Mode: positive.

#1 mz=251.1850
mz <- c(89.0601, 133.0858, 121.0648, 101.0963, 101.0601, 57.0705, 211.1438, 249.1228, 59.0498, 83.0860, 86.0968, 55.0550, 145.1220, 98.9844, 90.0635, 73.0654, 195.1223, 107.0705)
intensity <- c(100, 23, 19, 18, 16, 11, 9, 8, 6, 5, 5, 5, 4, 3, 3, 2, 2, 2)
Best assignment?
Level 3: C12H26O5 | [M+H]+ | Tetraethyleneglycol monobutyl ether or isomer | CCCCOCCOCCOCCOCCO. RT 11.8 min.
Fragment ions: 195.1223 C8H19O5+; 145.1220 C8H17O2+; 133.0858 C6H13O3+; 107.0705 C4H11O3+; 101.0963 C6H13O+; 89.0601 C4H9O2+; 83.0860 C6H11+; 73.0654 C4H9O+; 59.0498 C3H7O+; 57.0705 C4H9+; 55.0550 C4H7+

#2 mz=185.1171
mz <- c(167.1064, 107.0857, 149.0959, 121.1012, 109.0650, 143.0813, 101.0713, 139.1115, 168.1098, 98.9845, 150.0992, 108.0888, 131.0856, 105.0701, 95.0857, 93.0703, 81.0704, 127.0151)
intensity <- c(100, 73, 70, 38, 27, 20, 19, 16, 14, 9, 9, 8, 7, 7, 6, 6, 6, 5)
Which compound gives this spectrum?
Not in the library, but it fragments like Loliolide (CC1(C)CC(O)CC2(C)OC(=O)C=C12) offset by -12.0000 = -C. Likely C10H16O3, observed as [M+H]+. The link is tentative. RT 11.8 min.
Fragment ions: 167.1064 C10H15O2+; 149.0959 C10H13O+; 139.1115 C9H15O+; 131.0856 C10H11+; 121.1012 C9H13+; 109.0650 C7H9O+; 107.0857 C8H11+; 105.0701 C8H9+; 95.0857 C7H11+; 93.0703 C7H9+; 81.0704 C6H9+

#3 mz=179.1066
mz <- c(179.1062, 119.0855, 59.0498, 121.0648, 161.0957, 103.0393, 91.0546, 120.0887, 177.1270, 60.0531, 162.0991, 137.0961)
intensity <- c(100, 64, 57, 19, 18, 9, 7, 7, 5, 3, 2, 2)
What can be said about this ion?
Ion formula C11H15O2+; adduct and structure open. Class: Organooxygen compounds. Confidence 1.00. RT 11.8 min.
Fragment ions: 179.1062 C11H15O2+ precursor; 161.0957 C11H13O+; 121.0648 C8H9O+; 119.0855 C9H11+; 91.0546 C7H7+; 59.0498 C3H7O+

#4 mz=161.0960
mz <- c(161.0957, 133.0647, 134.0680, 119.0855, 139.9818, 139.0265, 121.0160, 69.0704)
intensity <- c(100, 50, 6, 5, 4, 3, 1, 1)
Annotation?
Ion formula C11H13O+; adduct and structure open. Confidence 0.97. RT 11.9 min.
Fragment ions: 161.0957 C11H13O+ precursor; 133.0647 C9H9O+; 119.0855 C9H11+

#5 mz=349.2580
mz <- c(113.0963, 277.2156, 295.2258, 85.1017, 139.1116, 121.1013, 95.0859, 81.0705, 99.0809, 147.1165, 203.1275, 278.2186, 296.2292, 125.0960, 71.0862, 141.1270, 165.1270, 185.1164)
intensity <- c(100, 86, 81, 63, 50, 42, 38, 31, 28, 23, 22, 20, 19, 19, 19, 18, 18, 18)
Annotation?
Ion C18H37O6+, likely [M+H]+ of C18H36O6; structure open. Confidence 0.98. RT 12.0 min.
Structure candidates for C18H36O6 [M+H]+, most likely first: 34% 9,10,12,13-Tetrahydroxyoctadecanoic acid, CCCCCC(O)C(O)CC(O)C(O)CCCCCCCC(=O)O; 6% Tetrasclerol E, CCCC(O)C(O)CCC(O)C(O)CCCCCCCCC(=O)O; 60% not listed
Fragment ions: 277.2156 C18H29O2+; 203.1275 C10H19O4+; 165.1270 C11H17O+; 147.1165 C11H15+; 141.1270 C9H17O+; 139.1116 C9H15O+; 125.0960 C8H13O+; 121.1013 C9H13+; 113.0963 C7H13O+; 99.0809 C6H11O+; 95.0859 C7H11+; 85.1017 C6H13+; 81.0705 C6H9+; 71.0862 C5H11+

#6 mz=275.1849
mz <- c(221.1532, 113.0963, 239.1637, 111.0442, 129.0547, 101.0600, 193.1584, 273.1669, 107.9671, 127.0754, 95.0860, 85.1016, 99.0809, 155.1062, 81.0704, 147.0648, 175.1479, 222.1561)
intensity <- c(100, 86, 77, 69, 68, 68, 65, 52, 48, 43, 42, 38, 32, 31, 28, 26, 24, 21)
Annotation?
Ion C14H27O5+, likely [M+H]+ of C14H26O5; structure open. Confidence 0.97. RT 12.2 min.
Fragment ions: 239.1637 C14H23O3+; 221.1532 C14H21O2+; 193.1584 C13H21O+; 175.1479 C13H19+; 155.1062 C9H15O2+; 147.0648 C6H11O4+; 129.0547 C6H9O3+; 127.0754 C7H11O2+; 113.0963 C7H13O+; 111.0442 C6H7O2+; 101.0600 C5H9O2+; 99.0809 C6H11O+; 95.0860 C7H11+; 85.1016 C6H13+; 81.0704 C6H9+

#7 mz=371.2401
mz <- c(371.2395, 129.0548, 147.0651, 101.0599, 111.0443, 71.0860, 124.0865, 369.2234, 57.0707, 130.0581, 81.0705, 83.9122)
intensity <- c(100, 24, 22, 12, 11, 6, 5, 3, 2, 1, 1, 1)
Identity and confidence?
Ion C18H36NaO6+, likely [M+Na]+ of C18H36O6; structure open. This ion alone may not settle the call. Confidence 0.91. RT 12.3 min.
Fragment ions: 371.2395 C18H36NaO6+ precursor; 147.0651 C6H11O4+; 129.0548 C6H9O3+; 111.0443 C6H7O2+; 101.0599 C5H9O2+; 81.0705 C6H9+; 71.0860 C5H11+; 57.0707 C4H9+

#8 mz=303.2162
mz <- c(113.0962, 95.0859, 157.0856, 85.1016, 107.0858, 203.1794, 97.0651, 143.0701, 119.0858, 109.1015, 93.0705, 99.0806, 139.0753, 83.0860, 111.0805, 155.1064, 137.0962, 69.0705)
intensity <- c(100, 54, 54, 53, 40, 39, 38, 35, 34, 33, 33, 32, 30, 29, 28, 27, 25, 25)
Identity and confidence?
Ion C16H31O5+, likely [M+H]+ of C16H30O5; structure open. Confidence 0.93. RT 12.5 min.
Fragment ions: 203.1794 C15H23+; 157.0856 C8H13O3+; 155.1064 C9H15O2+; 143.0701 C7H11O3+; 139.0753 C8H11O2+; 137.0962 C9H13O+; 119.0858 C9H11+; 113.0962 C7H13O+; 111.0805 C7H11O+; 109.1015 C8H13+; 107.0858 C8H11+; 99.0806 C6H11O+; 97.0651 C6H9O+; 95.0859 C7H11+; 93.0705 C7H9+; 85.1016 C6H13+; 83.0860 C6H11+; 69.0705 C5H9+

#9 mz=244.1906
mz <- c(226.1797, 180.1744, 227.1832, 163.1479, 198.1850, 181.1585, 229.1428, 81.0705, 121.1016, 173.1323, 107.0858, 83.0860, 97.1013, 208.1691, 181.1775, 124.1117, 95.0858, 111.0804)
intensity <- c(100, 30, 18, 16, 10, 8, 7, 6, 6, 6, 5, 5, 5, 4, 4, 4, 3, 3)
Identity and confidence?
Ion C13H26NO3+, likely [M+H]+ of C13H25NO3; structure open. Class: Fatty Acyls. Confidence 0.96. RT 12.8 min.
Structure candidates for C13H25NO3 [M+H]+, most likely first: 21% 13-amino-13-oxotridecanoic acid, NC(=O)CCCCCCCCCCCC(=O)O (in silico); 79% not listed
Fragment ions: 226.1797 C13H24NO2+; 208.1691 C13H22NO+; 198.1850 C12H24NO+; 181.1585 C12H21O+; 180.1744 C12H22N+; 173.1323 C13H17+; 163.1479 C12H19+; 121.1016 C9H13+; 107.0858 C8H11+; 97.1013 C7H13+; 83.0860 C6H11+; 81.0705 C6H9+

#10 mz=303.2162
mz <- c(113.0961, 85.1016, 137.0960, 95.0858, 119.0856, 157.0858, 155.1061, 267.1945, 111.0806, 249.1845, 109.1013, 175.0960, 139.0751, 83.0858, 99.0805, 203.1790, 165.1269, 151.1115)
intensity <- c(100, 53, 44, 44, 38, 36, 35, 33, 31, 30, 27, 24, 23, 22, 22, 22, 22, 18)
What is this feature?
Ion C16H31O5+, likely [M+H]+ of C16H30O5; structure open. Confidence 0.94. RT 13.4 min.
Fragment ions: 249.1845 C16H25O2+; 203.1790 C15H23+; 175.0960 C8H15O4+; 165.1269 C11H17O+; 157.0858 C8H13O3+; 155.1061 C9H15O2+; 151.1115 C10H15O+; 139.0751 C8H11O2+; 137.0960 C9H13O+; 119.0856 C9H11+; 113.0961 C7H13O+; 111.0806 C7H11O+; 109.1013 C8H13+; 99.0805 C6H11O+; 95.0858 C7H11+; 85.1016 C6H13+; 83.0858 C6H11+

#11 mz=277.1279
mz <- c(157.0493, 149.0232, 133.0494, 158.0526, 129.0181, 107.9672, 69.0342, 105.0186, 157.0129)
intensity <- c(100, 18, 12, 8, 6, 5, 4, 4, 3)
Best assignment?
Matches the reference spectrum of Triethyl citrate. Formula C12H20O7, ion [M+H]+, structure CCOC(=O)CC(O)(CC(=O)OCC)C(=O)OCC. (Organic acids and derivatives > Carboxylic acids and derivatives). RT 13.4 min.
Fragment ions: 157.0493 C7H9O4+; 133.0494 C5H9O4+; 129.0181 C5H5O4+; 105.0186 C3H5O4+

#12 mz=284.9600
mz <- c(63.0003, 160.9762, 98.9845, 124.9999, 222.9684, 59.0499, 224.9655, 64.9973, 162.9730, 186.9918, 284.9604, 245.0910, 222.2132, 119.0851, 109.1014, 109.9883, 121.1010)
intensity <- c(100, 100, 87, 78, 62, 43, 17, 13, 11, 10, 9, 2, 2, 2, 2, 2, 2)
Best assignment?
[M+H]+ of Tris(2-chloroethyl) phosphate (C6H12Cl3O4P); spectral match. P(=O)(OCCCl)(OCCCl)OCCCl. Belongs to Organic acids and derivatives > Organic phosphoric acids and derivatives. RT 13.5 min.
Fragment ions: 284.9604 C6H13Cl3O4P+ precursor; 222.9684 C4H10Cl2O4P+ from *OP(=O)(OCCCl)OCCCl

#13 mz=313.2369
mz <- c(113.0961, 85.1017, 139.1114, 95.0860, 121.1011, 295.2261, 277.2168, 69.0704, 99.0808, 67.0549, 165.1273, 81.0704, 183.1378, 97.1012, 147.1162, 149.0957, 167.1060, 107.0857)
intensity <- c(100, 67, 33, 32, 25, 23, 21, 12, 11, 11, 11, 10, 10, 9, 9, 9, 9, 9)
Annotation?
Ion formula C18H33O4+; adduct and structure open. Confidence 0.99. RT 13.7 min.
Fragment ions: 295.2261 C18H31O3+; 277.2168 C18H29O2+; 183.1378 C11H19O2+; 165.1273 C11H17O+; 149.0957 C10H13O+; 147.1162 C11H15+; 139.1114 C9H15O+; 121.1011 C9H13+; 113.0961 C7H13O+; 107.0857 C8H11+; 99.0808 C6H11O+; 97.1012 C7H13+; 95.0860 C7H11+; 85.1017 C6H13+; 81.0704 C6H9+; 69.0704 C5H9+; 67.0549 C5H7+

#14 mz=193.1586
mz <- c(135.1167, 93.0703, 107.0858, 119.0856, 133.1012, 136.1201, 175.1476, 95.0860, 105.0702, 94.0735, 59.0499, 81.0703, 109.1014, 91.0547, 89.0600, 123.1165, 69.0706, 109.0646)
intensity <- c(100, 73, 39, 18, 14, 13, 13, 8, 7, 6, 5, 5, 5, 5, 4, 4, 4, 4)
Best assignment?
Ion C13H21O+, likely [M+H]+ of C13H20O; structure open. Confidence 0.77. RT 13.8 min.
Structure candidates for C13H20O [M+H]+, most likely first: 9% Ionone, CC(=O)C=CC1C(C)=CCCC1(C)C; 5% 1-(3-methyl-6-prop-1-en-2-ylcyclohex-2-en-1-yl)propan-2-one, C=C(C)C1CCC(C)=CC1CC(C)=O; 4% pseudoionone, CC(=O)C=CC=C(C)CCC=C(C)C; 82% not listed
Fragment ions: 175.1476 C13H19+; 135.1167 C10H15+; 133.1012 C10H13+; 123.1165 C9H15+; 119.0856 C9H11+; 109.1014 C8H13+; 109.0646 C7H9O+; 107.0858 C8H11+; 105.0702 C8H9+; 95.0860 C7H11+; 93.0703 C7H9+; 91.0547 C7H7+; 81.0703 C6H9+; 69.0706 C5H9+; 59.0499 C3H7O+

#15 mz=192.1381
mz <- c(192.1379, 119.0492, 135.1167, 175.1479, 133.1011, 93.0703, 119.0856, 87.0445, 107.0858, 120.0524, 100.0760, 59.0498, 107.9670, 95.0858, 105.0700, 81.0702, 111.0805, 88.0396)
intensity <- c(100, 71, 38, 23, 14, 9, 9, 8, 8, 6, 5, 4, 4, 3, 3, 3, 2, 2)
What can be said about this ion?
Ion formula C12H18NO+; adduct and structure open. Confidence 1.00. RT 14.1 min.
Fragment ions: 192.1379 C12H18NO+ precursor; 135.1167 C10H15+; 133.1011 C10H13+; 119.0856 C9H11+; 119.0492 C8H7O+; 107.0858 C8H11+; 105.0700 C8H9+; 100.0760 C5H10NO+; 95.0858 C7H11+; 93.0703 C7H9+; 81.0702 C6H9+; 59.0498 C3H7O+

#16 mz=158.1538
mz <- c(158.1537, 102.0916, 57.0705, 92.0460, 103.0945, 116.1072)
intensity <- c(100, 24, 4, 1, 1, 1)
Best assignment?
Ion C9H20NO+, likely [M+H]+ of C9H19NO; structure open. Confidence 0.98. RT 14.6 min.
Fragment ions: 158.1537 C9H20NO+ precursor; 102.0916 C5H12NO+; 57.0705 C4H9+

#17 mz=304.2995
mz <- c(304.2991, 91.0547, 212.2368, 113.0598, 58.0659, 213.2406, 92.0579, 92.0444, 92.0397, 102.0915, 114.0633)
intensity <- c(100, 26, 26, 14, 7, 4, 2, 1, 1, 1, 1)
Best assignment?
[M]+ of C21H38N: Benzododecinium, CCCCCCCCCCCC[N+](C)(C)Cc1ccccc1, or an isomer much like it. Class: Benzene and substituted derivatives. Confidence 0.96. RT 14.9 min.
Structure candidates for C21H38N [M]+, most likely first: 96% Benzododecinium, CCCCCCCCCCCC[N+](C)(C)Cc1ccccc1; 4% not listed
Fragment ions: 304.2991 C21H38N+ precursor; 212.2368 C14H30N+; 91.0547 C7H7+; 58.0659 C3H8N+

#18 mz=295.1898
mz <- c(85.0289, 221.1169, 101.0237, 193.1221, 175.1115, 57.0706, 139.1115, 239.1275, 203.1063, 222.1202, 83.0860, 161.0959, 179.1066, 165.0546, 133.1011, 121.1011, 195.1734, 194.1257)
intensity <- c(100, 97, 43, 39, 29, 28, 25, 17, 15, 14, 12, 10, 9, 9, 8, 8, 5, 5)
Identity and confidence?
Ion C17H27O4+, likely [M+H]+ of C17H26O4; structure open. Confidence 0.88. RT 15.7 min.
Fragment ions: 239.1275 C13H19O4+; 221.1169 C13H17O3+; 193.1221 C12H17O2+; 179.1066 C11H15O2+; 175.1115 C12H15O+; 165.0546 C9H9O3+; 161.0959 C11H13O+; 139.1115 C9H15O+; 133.1011 C10H13+; 121.1011 C9H13+; 101.0237 C4H5O3+; 85.0289 C4H5O2+; 83.0860 C6H11+; 57.0706 C4H9+

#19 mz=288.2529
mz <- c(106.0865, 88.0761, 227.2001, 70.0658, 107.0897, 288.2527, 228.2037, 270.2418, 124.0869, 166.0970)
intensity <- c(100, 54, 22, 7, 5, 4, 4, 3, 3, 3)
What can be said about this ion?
C16H33NO3, seen as [M+H]+. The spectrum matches Lauryl diethanolamide, CCCCCCCCCCCC(=O)N(CCO)CCO (MSI level 2). Chain, branch and double-bond positions are not determined. Class: Lipids and lipid-like molecules > Fatty Acyls. RT 15.8 min.
Fragment ions: 288.2527 C16H34NO3+ precursor; 227.2001 C14H27O2+; 106.0865 C4H12NO2+; 88.0761 C4H10NO+; 70.0658 C4H8N+

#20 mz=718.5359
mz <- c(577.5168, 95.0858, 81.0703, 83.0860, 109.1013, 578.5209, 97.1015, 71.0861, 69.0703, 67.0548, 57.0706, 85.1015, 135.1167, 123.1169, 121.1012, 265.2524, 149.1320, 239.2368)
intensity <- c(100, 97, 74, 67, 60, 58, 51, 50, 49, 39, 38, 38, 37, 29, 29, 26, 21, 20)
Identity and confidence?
[M+H]+ of PE 34:1, C39H76NO8P (rule-based lipid annotation). RT 16.1 min.
Fragment ions: 265.2524 C18H33O+; 239.2368 C16H31O+; 149.1320 C11H17+; 135.1167 C10H15+; 123.1169 C9H15+; 121.1012 C9H13+; 109.1013 C8H13+; 97.1015 C7H13+; 95.0858 C7H11+; 85.1015 C6H13+; 83.0860 C6H11+; 81.0703 C6H9+; 71.0861 C5H11+; 69.0703 C5H9+; 67.0548 C5H7+; 57.0706 C4H9+

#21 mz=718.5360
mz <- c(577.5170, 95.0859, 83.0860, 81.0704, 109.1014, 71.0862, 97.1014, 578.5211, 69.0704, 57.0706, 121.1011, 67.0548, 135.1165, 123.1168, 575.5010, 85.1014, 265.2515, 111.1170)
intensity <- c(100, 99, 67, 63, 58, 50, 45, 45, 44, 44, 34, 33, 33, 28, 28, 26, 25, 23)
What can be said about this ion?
Fragments are those of a phosphatidylethanolamine. Mass fits PE 34:1, C39H76NO8P, as [M+H]+. RT 16.5 min.
Fragment ions: 135.1165 C10H15+; 123.1168 C9H15+; 121.1011 C9H13+; 111.1170 C8H15+; 109.1014 C8H13+; 97.1014 C7H13+; 95.0859 C7H11+; 85.1014 C6H13+; 83.0860 C6H11+; 81.0704 C6H9+; 71.0862 C5H11+; 69.0704 C5H9+; 67.0548 C5H7+; 57.0706 C4H9+

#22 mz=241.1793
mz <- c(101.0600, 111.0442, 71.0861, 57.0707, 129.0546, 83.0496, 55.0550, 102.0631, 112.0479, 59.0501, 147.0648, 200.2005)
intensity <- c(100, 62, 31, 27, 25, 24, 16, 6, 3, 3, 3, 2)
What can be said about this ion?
Ion formula C14H25O3+; adduct and structure open. Confidence 0.99. RT 16.9 min.
Fragment ions: 129.0546 C6H9O3+; 111.0442 C6H7O2+; 101.0600 C5H9O2+; 83.0496 C5H7O+; 71.0861 C5H11+; 57.0707 C4H9+; 55.0550 C4H7+

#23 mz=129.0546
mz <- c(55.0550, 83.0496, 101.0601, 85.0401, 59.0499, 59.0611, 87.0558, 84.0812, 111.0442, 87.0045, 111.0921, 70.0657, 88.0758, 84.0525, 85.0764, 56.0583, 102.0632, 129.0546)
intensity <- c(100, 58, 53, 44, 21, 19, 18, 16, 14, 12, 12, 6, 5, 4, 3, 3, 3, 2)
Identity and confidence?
Formula only (level 4): ion C6H9O3+; adduct uncertain. May be an in-source fragment of scan 22. RT 16.9 min.
Fragment ions: 129.0546 C6H9O3+ precursor; 111.0442 C6H7O2+; 101.0601 C5H9O2+; 83.0496 C5H7O+; 59.0499 C3H7O+; 55.0550 C4H7+

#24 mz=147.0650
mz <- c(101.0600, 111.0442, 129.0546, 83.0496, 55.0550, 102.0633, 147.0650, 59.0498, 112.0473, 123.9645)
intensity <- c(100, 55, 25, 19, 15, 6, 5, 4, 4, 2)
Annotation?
Level 2: adipic acid | C6H10O4 | [M+H]+ | O=C(O)CCCCC(=O)O. Compound class: Fatty Acyls. RT 16.9 min.
Fragment ions: 147.0650 C6H11O4+ precursor; 129.0546 C6H9O3+; 111.0442 C6H7O2+; 101.0600 C5H9O2+; 83.0496 C5H7O+; 59.0498 C3H7O+; 55.0550 C4H7+

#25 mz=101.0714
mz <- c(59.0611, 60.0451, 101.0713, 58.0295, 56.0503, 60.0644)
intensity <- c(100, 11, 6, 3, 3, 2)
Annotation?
Ion formula C4H9N2O+; adduct and structure open. Confidence 0.95. RT 18.4 min.
Fragment ions: 101.0713 C4H9N2O+ precursor; 60.0451 C2H6NO+; 59.0611 C2H7N2+

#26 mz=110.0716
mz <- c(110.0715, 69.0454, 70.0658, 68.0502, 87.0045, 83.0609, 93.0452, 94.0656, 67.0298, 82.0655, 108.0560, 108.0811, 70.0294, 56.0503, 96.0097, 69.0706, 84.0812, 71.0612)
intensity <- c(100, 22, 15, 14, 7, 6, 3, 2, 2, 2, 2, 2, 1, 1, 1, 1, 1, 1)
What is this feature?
Ion formula C5H8N3+; adduct and structure open. Confidence 1.00. RT 18.5 min.
Fragment ions: 110.0715 C5H8N3+ precursor; 93.0452 C5H5N2+; 83.0609 C4H7N2+; 70.0658 C4H8N+; 69.0454 C3H5N2+; 68.0502 C4H6N+; 67.0298 C3H3N2+; 56.0503 C3H6N+

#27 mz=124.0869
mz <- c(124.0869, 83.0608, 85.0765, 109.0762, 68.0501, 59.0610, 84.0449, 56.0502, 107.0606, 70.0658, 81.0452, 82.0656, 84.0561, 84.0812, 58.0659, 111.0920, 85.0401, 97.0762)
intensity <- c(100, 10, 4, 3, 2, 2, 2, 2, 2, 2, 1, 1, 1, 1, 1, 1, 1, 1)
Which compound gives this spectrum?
Ion formula C6H10N3+; adduct and structure open. Confidence 0.92. RT 18.8 min.
Fragment ions: 124.0869 C6H10N3+ precursor; 107.0606 C6H7N2+; 97.0762 C5H9N2+; 85.0765 C4H9N2+; 84.0812 C5H10N+; 84.0561 C3H6N3+; 83.0608 C4H7N2+; 82.0656 C5H8N+; 81.0452 C4H5N2+; 70.0658 C4H8N+; 68.0501 C4H6N+; 59.0610 C2H7N2+; 58.0659 C3H8N+; 56.0502 C3H6N+

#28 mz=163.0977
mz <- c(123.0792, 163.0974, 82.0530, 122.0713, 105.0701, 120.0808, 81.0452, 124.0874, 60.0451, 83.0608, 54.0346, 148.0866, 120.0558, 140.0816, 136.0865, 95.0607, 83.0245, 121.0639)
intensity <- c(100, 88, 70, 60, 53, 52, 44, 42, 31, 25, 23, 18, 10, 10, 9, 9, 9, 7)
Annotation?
Ion formula C8H11N4+; adduct and structure open. Confidence 0.96. RT 19.2 min.
Fragment ions: 163.0974 C8H11N4+ precursor; 136.0865 C7H10N3+; 124.0874 C6H10N3+; 123.0792 C6H9N3+•; 122.0713 C6H8N3+; 120.0558 C6H6N3+; 95.0607 C5H7N2+; 83.0608 C4H7N2+; 81.0452 C4H5N2+; 54.0346 C3H4N+

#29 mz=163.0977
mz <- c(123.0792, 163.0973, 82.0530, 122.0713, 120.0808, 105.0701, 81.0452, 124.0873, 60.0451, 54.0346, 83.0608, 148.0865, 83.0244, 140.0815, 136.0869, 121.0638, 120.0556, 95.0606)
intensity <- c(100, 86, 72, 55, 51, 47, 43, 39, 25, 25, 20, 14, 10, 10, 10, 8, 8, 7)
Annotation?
Ion formula C8H11N4+; adduct and structure open. Confidence 0.96. RT 19.8 min.
Fragment ions: 163.0973 C8H11N4+ precursor; 136.0869 C7H10N3+; 124.0873 C6H10N3+; 123.0792 C6H9N3+•; 122.0713 C6H8N3+; 120.0556 C6H6N3+; 95.0606 C5H7N2+; 83.0608 C4H7N2+; 81.0452 C4H5N2+; 54.0346 C3H4N+

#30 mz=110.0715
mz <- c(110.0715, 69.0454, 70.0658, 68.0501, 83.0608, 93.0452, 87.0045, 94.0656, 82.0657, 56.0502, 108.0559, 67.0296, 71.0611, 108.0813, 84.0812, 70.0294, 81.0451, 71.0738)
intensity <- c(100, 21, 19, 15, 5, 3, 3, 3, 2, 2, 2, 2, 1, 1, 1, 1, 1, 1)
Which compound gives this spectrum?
Ion formula C5H8N3+; adduct and structure open. Confidence 1.00. RT 20.4 min.
Fragment ions: 110.0715 C5H8N3+ precursor; 93.0452 C5H5N2+; 83.0608 C4H7N2+; 71.0611 C3H7N2+; 70.0658 C4H8N+; 69.0454 C3H5N2+; 68.0501 C4H6N+; 67.0296 C3H3N2+; 56.0502 C3H6N+

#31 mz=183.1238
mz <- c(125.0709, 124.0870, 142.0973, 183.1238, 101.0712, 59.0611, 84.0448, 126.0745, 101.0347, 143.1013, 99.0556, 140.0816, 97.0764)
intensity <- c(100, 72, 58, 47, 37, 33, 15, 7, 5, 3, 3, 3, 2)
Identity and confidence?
Best ion formula, uncertain: C8H15N4O+. This ion alone may not settle the call. Confidence 0.90. RT 21.0 min.
Fragment ions: 183.1238 C8H15N4O+ precursor; 142.0973 C6H12N3O+; 125.0709 C6H9N2O+; 124.0870 C6H10N3+; 101.0712 C4H9N2O+; 84.0448 C4H6NO+; 59.0611 C2H7N2+

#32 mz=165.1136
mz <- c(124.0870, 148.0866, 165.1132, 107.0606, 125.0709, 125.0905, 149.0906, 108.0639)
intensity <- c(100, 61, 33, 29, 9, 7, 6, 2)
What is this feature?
Ion formula C8H13N4+; adduct and structure open. Confidence 1.00. RT 21.3 min.
Fragment ions: 165.1132 C8H13N4+ precursor; 148.0866 C8H10N3+; 124.0870 C6H10N3+; 107.0606 C6H7N2+

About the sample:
Instrument: Q Exactive
Preparation in this study: Purified compounds analysed on a Q Exactive mass spectrometer.
Method: Q Exactive
Run type: standard
Material: cyclotheonamide
Study: Theonella swinhoei standards
